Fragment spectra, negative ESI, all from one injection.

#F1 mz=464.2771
78.958 15 O3P-
196.036 5 C5H11NO5P-
214.097 5
248.048 4
267.233 100 C17H31O2-
277.718 4
283.801 11
464.278 41 precursor
Lipid: LPE 17:1 (C22H44NO7P, [M-H]-). The chain is known only by its carbons and double bonds. Observed at 1.5 min. CE 40.

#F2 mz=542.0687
54.055 5
78.958 100 O3P-
96.968 33 H2O4P-
134.046 14
146.928 5
158.924 23
176.934 6
195.006 5
220.220 26
240.807 6
346.055 61
522.255 6
542.067 33 precursor
Likely formula C15H23N5O13P2 ([M-H]-, ion C15H22N5O13P2-). Observed at 1.7 min. CE 40.

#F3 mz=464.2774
78.958 15 O3P-
196.036 6 C5H11NO5P-
218.749 26
218.775 16
267.232 100 C17H31O2-
279.767 5
283.801 18
308.870 5
464.277 45 precursor
[M-H]- of LPE 17:1, C22H44NO7P (rule-based lipid annotation). The chain is known only by its carbons and double bonds. Observed at 1.7 min. CE 40.

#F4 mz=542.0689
78.958 100 O3P-
96.968 17 H2O4P-
100.029 7
134.046 11
158.924 14
163.120 7 C5H15N4O2-
346.056 60
446.530 8
542.070 33 precursor
Likely formula C15H23N5O13P2 ([M-H]-, ion C15H22N5O13P2-). Observed at 1.8 min. CE 40.

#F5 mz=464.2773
71.958 5
78.958 15 O3P-
140.011 7 C2H7NO4P-
154.077 5
196.036 7 C5H11NO5P-
267.233 100 C17H31O2-
283.801 19
292.189 6
307.800 7
319.332 5
455.400 5
464.278 33 precursor
LPE 17:1, C22H44NO7P, [M-H]-; lysophosphatidylethanolamine by its class-specific fragments. The chain is known only by its carbons and double bonds. Observed at 1.9 min. CE 40.

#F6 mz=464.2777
78.958 11 O3P-
196.039 6
267.233 100 C17H31O2-
283.801 9
314.825 6
361.326 6
461.491 6
464.279 42 precursor
lysophosphatidylethanolamine; LPE 17:1; C22H44NO7P; [M-H]-. Observed at 2.1 min. CE 40.

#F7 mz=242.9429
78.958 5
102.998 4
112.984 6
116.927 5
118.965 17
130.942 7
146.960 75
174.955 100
No annotation. Observed at 2.2 min. CE 40.

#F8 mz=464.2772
78.958 21 O3P-
85.957 9
119.111 10
142.006 9
149.119 10
196.036 10 C5H11NO5P-
224.835 18
267.233 100 C17H31O2-
283.801 13
366.950 11
464.279 34 precursor
LPE 17:1, C22H44NO7P, [M-H]-; lysophosphatidylethanolamine by its class-specific fragments. Observed at 2.9 min. CE 40.

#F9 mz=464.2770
78.958 14 O3P-
224.821 12
224.843 14
267.233 100 C17H31O2-
464.279 36 precursor
Lipid LPE 17:1 (C22H44NO7P, [M-H]-); chains and positions are not fixed. Observed at 3.1 min. CE 40.

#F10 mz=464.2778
59.037 8
78.958 16 O3P-
196.037 9 C5H11NO5P-
267.233 100 C17H31O2-
325.997 9
461.815 10
464.280 38 precursor
lysophosphatidylethanolamine; LPE 17:1; C22H44NO7P; [M-H]-. Observed at 3.3 min. CE 40.

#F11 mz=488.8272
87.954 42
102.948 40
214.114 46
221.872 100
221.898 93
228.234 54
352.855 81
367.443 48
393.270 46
Unassigned. Observed at 3.9 min. CE 40.

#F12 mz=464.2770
78.958 19 O3P-
172.806 11
192.830 9
224.839 19
267.232 100 C17H31O2-
272.936 11
464.278 49 precursor
Lipid LPE 17:1 (C22H44NO7P, [M-H]-); chains and positions are not fixed. Observed at 4.7 min. CE 40.

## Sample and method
Species: Edwardsiella tarda
Acquired on: Agilent 6470A
This injection: medium: M9 minimal medium; strain: ATCC 15947; treatment: control (no arginine); material: Bacterial cells; time: 5 h; sample source: Wild-type
Dataset: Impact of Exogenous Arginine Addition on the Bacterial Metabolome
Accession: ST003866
